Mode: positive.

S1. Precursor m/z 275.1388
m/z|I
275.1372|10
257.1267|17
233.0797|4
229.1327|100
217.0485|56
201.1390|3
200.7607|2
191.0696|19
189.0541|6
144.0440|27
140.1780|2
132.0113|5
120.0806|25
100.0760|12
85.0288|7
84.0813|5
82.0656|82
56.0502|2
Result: C15H19N2O3+; most likely C15H18N2O3 as [M+H]+. No structure assigned. Elutes at 23.6 min.
Peak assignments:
82.0656: C5H8N+ (C10H11NO3 lost)
84.0813: C5H10N+ (C10H9NO3 lost)
85.0288: C4H5O2+ (C11H14N2O lost)
100.0760: C5H10NO+ (C10H9NO2 lost)
120.0806: C8H10N+ (C7H9NO3 lost)
144.0440: C9H6NO+ (C6H13NO2 lost)
189.0541: C11H9O3+ (C4H10N2 lost)
191.0696: C11H11O3+ (C4H8N2 lost)
229.1327: C14H17N2O+ (CH2O2 lost)
257.1267: C15H17N2O2+ (H2O lost)
275.1372: precursor

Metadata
Sample origin: Streptomyces coelicolor
Instrument: Diones UltiMate 3000
Preparation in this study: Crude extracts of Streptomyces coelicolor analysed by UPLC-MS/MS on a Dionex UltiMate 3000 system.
Dataset: Streptomyces data August 2019
Tags: Streptomyces
Repository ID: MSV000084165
